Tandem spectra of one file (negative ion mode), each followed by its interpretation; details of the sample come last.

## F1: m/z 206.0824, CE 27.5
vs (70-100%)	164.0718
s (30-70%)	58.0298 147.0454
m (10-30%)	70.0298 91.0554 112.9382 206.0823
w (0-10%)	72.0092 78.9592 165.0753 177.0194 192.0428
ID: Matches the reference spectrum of N-acetylphenylalanine. Formula C11H13NO3, ion [M-H]-, structure N(C(C)=O)C(Cc1ccccc1)C(=O)O.
Peak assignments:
- 58.0298 C2H4NO-
- 70.0298 C3H4NO-
- 72.0092 C2H2NO2-
- 91.0554 C7H7- from *Cc1ccccc1
- 147.0454 C9H7O2- from *C(Cc1ccccc1)C(=O)O
- 164.0718 C9H10NO2- (loss of C2H2O)
- 206.0823 C11H12NO3- precursor

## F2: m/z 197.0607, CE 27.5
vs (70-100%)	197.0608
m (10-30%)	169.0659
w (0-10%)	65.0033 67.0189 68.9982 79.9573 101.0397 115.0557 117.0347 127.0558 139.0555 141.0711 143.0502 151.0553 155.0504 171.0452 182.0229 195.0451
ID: Composition C13H9O2-; not identified further.
Peak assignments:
- 65.0033 C4HO-
- 67.0189 C4H3O-
- 68.9982 C3HO2-
- 101.0397 C8H5- (loss of C5H4O2)
- 115.0557 C9H7- (loss of C4H2O2)
- 117.0347 C8H5O- (loss of C5H4O)
- 127.0558 C10H7- (loss of C3H2O2)
- 139.0555 C11H7- (loss of C2H2O2)
- 141.0711 C11H9- (loss of C2O2)
- 143.0502 C10H7O- (loss of C3H2O)
- 151.0553 C12H7- (loss of CH2O2)
- 155.0504 C11H7O- (loss of C2H2O)
- 169.0659 C12H9O- (loss of CO)
- 171.0452 C11H7O2- (loss of C2H2)
- 197.0608 C13H9O2- precursor

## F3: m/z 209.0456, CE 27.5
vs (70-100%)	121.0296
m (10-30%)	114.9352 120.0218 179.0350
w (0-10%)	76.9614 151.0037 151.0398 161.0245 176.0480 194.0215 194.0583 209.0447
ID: Ion C10H9O5-, likely [M-H]- of C10H10O5; structure open.
Peak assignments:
- 120.0218 C7H4O2-•
- 121.0296 C7H5O2- (loss of C3H4O3)
- 161.0245 C9H5O3- (loss of CH4O2)
- 179.0350 C9H7O4- (loss of CH2O)
- 209.0447 C10H9O5- precursor

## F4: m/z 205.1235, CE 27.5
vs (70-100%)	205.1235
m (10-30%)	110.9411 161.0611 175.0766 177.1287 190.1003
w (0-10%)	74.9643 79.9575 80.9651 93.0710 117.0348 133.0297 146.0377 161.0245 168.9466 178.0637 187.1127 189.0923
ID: Composition C13H17O2-; not identified further.
Peak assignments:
- 93.0710 C7H9-
- 117.0348 C8H5O- (loss of C5H12O)
- 133.0297 C8H5O2- (loss of C5H12)
- 161.0611 C10H9O2- (loss of C3H8)
- 175.0766 C11H11O2- (loss of C2H6)
- 177.1287 C12H17O- (loss of CO)
- 187.1127 C13H15O- (loss of H2O)
- 189.0923 C12H13O2- (loss of CH4)
- 190.1003 C12H14O2-•
- 205.1235 C13H17O2- precursor

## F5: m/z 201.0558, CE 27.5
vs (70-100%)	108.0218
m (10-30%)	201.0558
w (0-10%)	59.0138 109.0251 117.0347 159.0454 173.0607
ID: Ion C12H9O3-, likely [M-H]- of C12H10O3; structure open.
Structure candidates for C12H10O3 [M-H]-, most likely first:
- 4,4'-Dihydroxydiphenyl ether, Oc1ccc(Oc2ccc(O)cc2)cc1 (0.21)
- 4-[cyclopenta-2,4-dien-1-ylidene(hydroxy)methoxy]phenol, OC(Oc1ccc(O)cc1)=C1C=CC=C1 (0.13)
- 2-(2-hydroxyphenoxy)phenol, Oc1ccccc1Oc1ccccc1O (0.07)
- not listed (0.59)
Peak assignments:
- 108.0218 C6H4O2-•
- 201.0558 C12H9O3- precursor

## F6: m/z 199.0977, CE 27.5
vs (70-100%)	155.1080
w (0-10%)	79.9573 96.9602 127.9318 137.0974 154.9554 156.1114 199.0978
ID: Ion C10H15O4-, likely [M-H]- of C10H16O4; structure open.
Structure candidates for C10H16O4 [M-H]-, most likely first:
- 2,7-dimethyloct-4-enedioic acid, CC(CC=CCC(C)C(=O)O)C(=O)O (0.11)
- 2,6R-Dimethyl-2E-octen-1,8-dioic acid, CC(=CCCC(C)CC(=O)O)C(=O)O (0.07)
- not listed (0.82)
Peak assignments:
- 137.0974 C9H13O- (loss of CH2O3)
- 155.1080 C9H15O2- (loss of CO2)
- 199.0978 C10H15O4- precursor

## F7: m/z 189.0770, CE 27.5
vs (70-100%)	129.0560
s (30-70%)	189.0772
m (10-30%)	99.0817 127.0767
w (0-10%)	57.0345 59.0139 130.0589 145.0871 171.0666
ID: Composition C8H13O5-; not identified further.
Peak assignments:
- 99.0817 C6H11O- (loss of C2H2O4)
- 127.0767 C7H11O2- (loss of CH2O3)
- 129.0560 C6H9O3- (loss of C2H4O2)
- 171.0666 C8H11O4- (loss of H2O)
- 189.0772 C8H13O5- precursor

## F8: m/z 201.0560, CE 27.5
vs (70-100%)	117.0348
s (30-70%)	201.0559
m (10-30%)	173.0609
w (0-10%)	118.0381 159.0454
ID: Ion C12H9O3-, likely [M-H]- of C12H10O3; structure open.
Structure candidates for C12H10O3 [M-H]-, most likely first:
- 2-(4-hydroxyphenyl)-6-methylpyran-4-one, Cc1cc(=O)cc(-c2ccc(O)cc2)o1 (in silico) (0.08)
- 5-(4-hydroxyphenyl)-2-methylfuran-3-carbaldehyde, Cc1oc(-c2ccc(O)cc2)cc1C=O (0.03)
- not listed (0.89)
Peak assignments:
- 117.0348 C8H5O- (loss of C4H4O2)
- 173.0609 C11H9O2- (loss of CO)
- 201.0559 C12H9O3- precursor

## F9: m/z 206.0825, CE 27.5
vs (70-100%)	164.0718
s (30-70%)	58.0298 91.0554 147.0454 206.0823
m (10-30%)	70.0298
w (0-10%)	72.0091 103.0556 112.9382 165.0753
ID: Neutral formula C11H13NO3 ([M-H]-); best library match N-acetylphenylalanine, SMILES CC(=O)NC(Cc1ccccc1)C(=O)O. Regioisomers cannot be ruled out by MS2.
Peak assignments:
- 58.0298 C2H4NO-
- 70.0298 C3H4NO-
- 72.0091 C2H2NO2-
- 91.0554 C7H7- from *Cc1ccccc1
- 103.0556 C8H7-
- 147.0454 C9H7O2- from *C(Cc1ccccc1)C(=O)O
- 164.0718 C9H10NO2- (loss of C2H2O)
- 206.0823 C11H12NO3- precursor

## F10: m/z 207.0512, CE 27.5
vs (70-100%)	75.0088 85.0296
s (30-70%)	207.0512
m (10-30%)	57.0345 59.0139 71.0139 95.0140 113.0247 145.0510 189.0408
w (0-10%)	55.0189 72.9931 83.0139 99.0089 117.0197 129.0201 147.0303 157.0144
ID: Composition C7H11O7-; not identified further.
Peak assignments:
- 55.0189 C3H3O-
- 57.0345 C3H5O-
- 59.0139 C2H3O2-
- 71.0139 C3H3O2-
- 75.0088 C2H3O3-
- 83.0139 C4H3O2-
- 85.0296 C4H5O2-
- 95.0140 C5H3O2-
- 99.0089 C4H3O3-
- 113.0247 C5H5O3- (loss of C2H6O4)
- 117.0197 C4H5O4- (loss of C3H6O3)
- 129.0201 C5H5O4- (loss of C2H6O3)
- 145.0510 C6H9O4- (loss of CH2O3)
- 147.0303 C5H7O5- (loss of C2H4O2)
- 189.0408 C7H9O6- (loss of H2O)
- 207.0512 C7H11O7- precursor

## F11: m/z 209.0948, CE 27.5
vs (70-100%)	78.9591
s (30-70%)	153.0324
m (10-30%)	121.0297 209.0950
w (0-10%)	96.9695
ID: Ion C8H18O4P-, likely [M-H]- of C8H19O4P; structure open.
Structure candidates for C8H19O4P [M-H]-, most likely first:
- Di-n-butyl phosphate, CCCCOP(=O)(O)OCCCC (0.22)
- ditert-butyl hydrogen phosphate, CC(C)(C)OP(=O)(O)OC(C)(C)C (0.06)
- bis(2-methylpropyl) hydrogen phosphate, CC(C)COP(=O)(O)OCC(C)C (0.04)
- not listed (0.68)
Peak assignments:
- 78.9591 O3P-
- 153.0324 C4H10O4P- (loss of C4H8)
- 209.0950 C8H18O4P- precursor

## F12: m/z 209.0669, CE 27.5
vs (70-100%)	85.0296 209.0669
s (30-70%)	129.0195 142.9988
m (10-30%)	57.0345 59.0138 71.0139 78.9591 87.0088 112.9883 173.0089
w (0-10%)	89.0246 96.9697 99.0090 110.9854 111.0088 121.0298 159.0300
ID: Ion C7H13O7-, likely [M-H]- of C7H14O7; structure open.
Structure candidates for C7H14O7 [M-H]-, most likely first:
- 2,4,5,6-tetrahydroxy-3-methoxyhexanoic acid, COC(C(O)C(=O)O)C(O)C(O)CO (in silico) (0.12)
- COC(CO)C(O)C(O)C(O)C(=O)O (in silico) (0.03)
- not listed (0.85)
Peak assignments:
- 57.0345 C3H5O-
- 59.0138 C2H3O2-
- 71.0139 C3H3O2-
- 85.0296 C4H5O2-
- 87.0088 C3H3O3-
- 89.0246 C3H5O3-
- 99.0090 C4H3O3-
- 111.0088 C5H3O3- (loss of C2H10O4)
- 112.9883 C4HO4- (loss of C3H12O3)
- 129.0195 C5H5O4- (loss of C2H8O3)
- 142.9988 C5H3O5- (loss of C2H10O2)
- 159.0300 C6H7O5- (loss of CH6O2)
- 209.0669 C7H13O7- precursor

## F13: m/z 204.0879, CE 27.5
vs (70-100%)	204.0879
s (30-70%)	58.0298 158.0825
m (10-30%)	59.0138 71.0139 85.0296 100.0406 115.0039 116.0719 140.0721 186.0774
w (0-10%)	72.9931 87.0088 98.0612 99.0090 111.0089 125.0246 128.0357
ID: Composition C8H14NO5-; not identified further.
Peak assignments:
- 58.0298 C2H4NO-
- 59.0138 C2H3O2-
- 71.0139 C3H3O2-
- 72.9931 C2HO3-
- 85.0296 C4H5O2-
- 87.0088 C3H3O3-
- 98.0612 C5H8NO-
- 99.0090 C4H3O3-
- 100.0406 C4H6NO2-
- 111.0089 C5H3O3- (loss of C3H11NO2)
- 115.0039 C4H3O4- (loss of C4H11NO)
- 116.0719 C5H10NO2- (loss of C3H4O3)
- 125.0246 C6H5O3- (loss of C2H9NO2)
- 128.0357 C5H6NO3- (loss of C3H8O2)
- 140.0721 C7H10NO2- (loss of CH2O2 + H2O)
- 158.0825 C7H12NO3- (loss of CH2O2)
- 186.0774 C8H12NO4- (loss of H2O)
- 204.0879 C8H14NO5- precursor

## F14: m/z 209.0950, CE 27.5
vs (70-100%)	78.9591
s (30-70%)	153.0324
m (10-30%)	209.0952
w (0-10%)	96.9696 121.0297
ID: Ion C8H18O4P-, likely [M-H]- of C8H19O4P; structure open. Class: Organic phosphoric acids and derivatives.
Structure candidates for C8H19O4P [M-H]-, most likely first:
- Di-n-butyl phosphate, CCCCOP(=O)(O)OCCCC (0.22)
- ditert-butyl hydrogen phosphate, CC(C)(C)OP(=O)(O)OC(C)(C)C (0.06)
- bis(2-methylpropyl) hydrogen phosphate, CC(C)COP(=O)(O)OCC(C)C (0.04)
- not listed (0.68)
Peak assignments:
- 78.9591 O3P-
- 153.0324 C4H10O4P- (loss of C4H8)
- 209.0952 C8H18O4P- precursor

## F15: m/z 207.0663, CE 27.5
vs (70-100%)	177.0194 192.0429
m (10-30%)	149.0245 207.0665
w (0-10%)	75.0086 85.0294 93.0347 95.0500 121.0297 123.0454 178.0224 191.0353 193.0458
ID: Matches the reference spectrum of Sinapaldehyde. Formula C11H12O4, ion [M-H]-, structure COc1cc(C=CC=O)cc(OC)c1O. Stereochemistry is not determined.
Peak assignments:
- 121.0297 C7H5O2- (loss of C4H6O2)
- 123.0454 C7H7O2- (loss of C4H4O2)
- 149.0245 C8H5O3- (loss of C3H6O)
- 177.0194 C9H5O4- (loss of C2H6)
- 191.0353 C10H7O4- (loss of CH4)
- 192.0429 C10H8O4-•
- 207.0665 C11H11O4- precursor

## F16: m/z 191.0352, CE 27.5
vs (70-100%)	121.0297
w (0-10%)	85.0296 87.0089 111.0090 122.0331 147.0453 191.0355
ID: Ion C10H7O4-, likely [M-H]- of C10H8O4; structure open.
Peak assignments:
- 111.0090 C5H3O3- (loss of C5H4O)
- 121.0297 C7H5O2- (loss of C3H2O2)
- 147.0453 C9H7O2- (loss of CO2)
- 191.0355 C10H7O4- precursor

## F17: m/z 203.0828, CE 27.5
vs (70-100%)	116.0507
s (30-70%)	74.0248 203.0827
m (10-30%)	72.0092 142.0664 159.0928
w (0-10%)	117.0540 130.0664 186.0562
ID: Tryptophan, C11H12N2O2, [M-H]-, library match (level 2). SMILES NC(Cc1c[nH]c2ccccc12)C(=O)O Regioisomers cannot be ruled out by MS2.
Peak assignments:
- 72.0092 C2H2NO2-
- 74.0248 C2H4NO2- glycinate
- 116.0507 C8H6N- from *c1c[nH]c2ccccc12
- 130.0664 C9H8N- from *Cc1c[nH]c2ccccc12
- 142.0664 C10H8N- (loss of CH3NO2)
- 159.0928 C10H11N2- (loss of CO2)
- 186.0562 C11H8NO2- (loss of NH3)
- 203.0827 C11H11N2O2- precursor

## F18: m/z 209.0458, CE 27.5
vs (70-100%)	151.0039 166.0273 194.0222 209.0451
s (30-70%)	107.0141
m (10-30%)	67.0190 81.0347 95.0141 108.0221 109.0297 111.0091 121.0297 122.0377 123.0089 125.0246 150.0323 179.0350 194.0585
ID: Ion C10H9O5-, likely [M-H]- of C10H10O5; structure open.
Peak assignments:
- 67.0190 C4H3O-
- 81.0347 C5H5O-
- 95.0141 C5H3O2-
- 108.0221 C6H4O2-•
- 109.0297 C6H5O2-
- 111.0091 C5H3O3- (loss of C5H6O2)
- 121.0297 C7H5O2- (loss of C3H4O3)
- 122.0377 C7H6O2-•
- 125.0246 C6H5O3- (loss of C4H4O2)
- 150.0323 C8H6O3-•
- 166.0273 C8H6O4-•
- 179.0350 C9H7O4- (loss of CH2O)
- 194.0222 C9H6O5-•
- 209.0451 C10H9O5- precursor

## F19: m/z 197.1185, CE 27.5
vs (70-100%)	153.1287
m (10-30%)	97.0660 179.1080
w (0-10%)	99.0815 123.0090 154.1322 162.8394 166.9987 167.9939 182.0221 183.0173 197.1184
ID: Composition C11H17O3-; not identified further.
Peak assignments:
- 97.0660 C6H9O-
- 153.1287 C10H17O- (loss of CO2)
- 179.1080 C11H15O2- (loss of H2O)
- 197.1184 C11H17O3- precursor

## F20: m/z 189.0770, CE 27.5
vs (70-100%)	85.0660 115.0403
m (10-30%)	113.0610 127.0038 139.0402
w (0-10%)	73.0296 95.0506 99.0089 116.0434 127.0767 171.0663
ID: Composition C8H13O5-; not identified further.
Peak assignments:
- 73.0296 C3H5O2-
- 85.0660 C5H9O-
- 113.0610 C6H9O2- (loss of C2H4O3)
- 115.0403 C5H7O3- (loss of C3H6O2)
- 127.0038 C5H3O4- (loss of C3H10O)
- 139.0402 C7H7O3- (loss of CH6O2)
- 171.0663 C8H11O4- (loss of H2O)

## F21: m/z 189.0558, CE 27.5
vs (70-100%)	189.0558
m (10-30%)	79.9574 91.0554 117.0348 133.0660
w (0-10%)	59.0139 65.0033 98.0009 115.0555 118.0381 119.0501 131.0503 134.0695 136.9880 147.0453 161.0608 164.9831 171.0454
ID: Ion C11H9O3-, likely [M-H]- of C11H10O3; structure open.
Structure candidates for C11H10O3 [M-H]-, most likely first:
- 4-phenyloxane-3,5-dione, O=C1COCC(=O)C1c1ccccc1 (0.31)
- O=C1CC(O)C(O)=C1c1ccccc1 (in silico) (0.03)
- 2-phenyloxane-3,5-dione, O=C1COC(c2ccccc2)C(=O)C1 (0.03)
- not listed (0.63)
Peak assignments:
- 59.0139 C2H3O2-
- 65.0033 C4HO-
- 91.0554 C7H7- (loss of C4H2O3)
- 117.0348 C8H5O- (loss of C3H4O2)
- 119.0501 C8H7O- (loss of C3H2O2)
- 131.0503 C9H7O- (loss of C2H2O2)
- 133.0660 C9H9O- (loss of C2O2)
- 161.0608 C10H9O2- (loss of CO)
- 171.0454 C11H7O2- (loss of H2O)
- 189.0558 C11H9O3- precursor

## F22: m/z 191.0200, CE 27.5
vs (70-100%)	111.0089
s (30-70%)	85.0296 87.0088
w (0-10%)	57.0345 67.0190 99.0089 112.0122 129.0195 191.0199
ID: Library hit: Citric acid; C6H8O7; [M-H]-; O=C(O)CC(O)(CC(=O)O)C(=O)O.
Peak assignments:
- 57.0345 C3H5O-
- 85.0296 C4H5O2-
- 87.0088 C3H3O3-
- 111.0089 C5H3O3- (loss of CH4O4)
- 129.0195 C5H5O4- (loss of CH2O3)
- 191.0199 C6H7O7- precursor

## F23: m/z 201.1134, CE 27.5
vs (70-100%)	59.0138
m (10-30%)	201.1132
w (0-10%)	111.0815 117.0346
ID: Composition C10H17O4-; not identified further.
Peak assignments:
- 59.0138 C2H3O2-
- 201.1132 C10H17O4- precursor

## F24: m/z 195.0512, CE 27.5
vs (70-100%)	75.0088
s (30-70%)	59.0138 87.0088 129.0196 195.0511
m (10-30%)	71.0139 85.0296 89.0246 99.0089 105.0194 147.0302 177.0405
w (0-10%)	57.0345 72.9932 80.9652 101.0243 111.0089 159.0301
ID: C6H12O7, [M-H]-: Gluconic acid or an isomer (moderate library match). O=C(O)C(O)C(O)C(O)C(O)CO.
Peak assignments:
- 57.0345 C3H5O-
- 59.0138 C2H3O2-
- 71.0139 C3H3O2-
- 72.9932 C2HO3-
- 75.0088 C2H3O3-
- 85.0296 C4H5O2-
- 87.0088 C3H3O3-
- 89.0246 C3H5O3-
- 99.0089 C4H3O3- (loss of C2H8O4)
- 129.0196 C5H5O4- (loss of CH6O3)
- 159.0301 C6H7O5- (loss of 2 H2O)
- 177.0405 C6H9O6- (loss of H2O)
- 195.0511 C6H11O7- precursor

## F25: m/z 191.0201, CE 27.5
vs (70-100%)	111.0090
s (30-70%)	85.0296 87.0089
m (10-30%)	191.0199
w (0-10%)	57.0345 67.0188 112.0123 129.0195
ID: [M-H]- of Citric acid (C6H8O7); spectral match. O=C(O)CC(O)(CC(=O)O)C(=O)O.
Peak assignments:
- 57.0345 C3H5O-
- 85.0296 C4H5O2-
- 87.0089 C3H3O3-
- 111.0090 C5H3O3- (loss of CH4O4)
- 129.0195 C5H5O4- (loss of CH2O3)
- 191.0199 C6H7O7- precursor

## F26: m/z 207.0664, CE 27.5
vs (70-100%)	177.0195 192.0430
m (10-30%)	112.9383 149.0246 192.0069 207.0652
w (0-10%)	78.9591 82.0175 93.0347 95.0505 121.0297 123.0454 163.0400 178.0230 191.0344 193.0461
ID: Sinapaldehyde, C11H12O4, [M-H]-, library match (level 2). SMILES COc1cc(C=CC=O)cc(OC)c1O Stereochemistry is not determined.
Peak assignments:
- 121.0297 C7H5O2- (loss of C4H6O2)
- 123.0454 C7H7O2- (loss of C4H4O2)
- 149.0246 C8H5O3- (loss of C3H6O)
- 177.0195 C9H5O4- (loss of C2H6)
- 191.0344 C10H7O4- (loss of CH4)
- 192.0430 C10H8O4-•
- 207.0652 C11H11O4- precursor

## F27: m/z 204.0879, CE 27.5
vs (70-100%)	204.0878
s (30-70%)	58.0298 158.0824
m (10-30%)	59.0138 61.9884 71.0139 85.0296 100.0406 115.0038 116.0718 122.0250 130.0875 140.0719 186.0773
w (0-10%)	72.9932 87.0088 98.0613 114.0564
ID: Composition C8H14NO5-; not identified further.
Peak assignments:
- 58.0298 C2H4NO-
- 59.0138 C2H3O2-
- 71.0139 C3H3O2-
- 72.9932 C2HO3-
- 85.0296 C4H5O2-
- 87.0088 C3H3O3-
- 98.0613 C5H8NO-
- 100.0406 C4H6NO2-
- 114.0564 C5H8NO2- (loss of C3H6O3)
- 115.0038 C4H3O4- (loss of C4H11NO)
- 116.0718 C5H10NO2- (loss of C3H4O3)
- 122.0250 C6H4NO2- (loss of C2H10O3)
- 130.0875 C6H12NO2- (loss of C2H2O3)
- 140.0719 C7H10NO2- (loss of CH2O2 + H2O)
- 158.0824 C7H12NO3- (loss of CH2O2)
- 186.0773 C8H12NO4- (loss of H2O)
- 204.0878 C8H14NO5- precursor

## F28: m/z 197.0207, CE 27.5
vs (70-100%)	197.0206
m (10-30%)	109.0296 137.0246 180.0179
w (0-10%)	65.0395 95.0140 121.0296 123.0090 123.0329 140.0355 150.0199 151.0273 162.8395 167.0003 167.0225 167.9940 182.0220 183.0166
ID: Formula C7H6N2O5, ion [M-H]-. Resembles 4,6-dinitro-o-cresol (c1([N+](=O)[O-])cc([N+](=O)[O-])cc(C)c1O) but not peak for peak; possibly an isomer.
Peak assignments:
- 65.0395 C5H5-
- 109.0296 C6H5O2- (loss of CN2O3)
- 123.0329 C6H5NO2-•
- 180.0179 C7H4N2O4-•
- 197.0206 C7H5N2O5- precursor

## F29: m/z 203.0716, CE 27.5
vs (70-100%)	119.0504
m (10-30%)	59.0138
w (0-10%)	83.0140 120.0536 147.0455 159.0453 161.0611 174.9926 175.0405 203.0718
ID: Composition C12H11O3-; not identified further.
Peak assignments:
- 59.0138 C2H3O2-
- 83.0140 C4H3O2-
- 119.0504 C8H7O- (loss of C4H4O2)
- 203.0718 C12H11O3- precursor

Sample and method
Species named by the depositors: Scutellaria barbata
Instrument: Q Exactive
Dataset: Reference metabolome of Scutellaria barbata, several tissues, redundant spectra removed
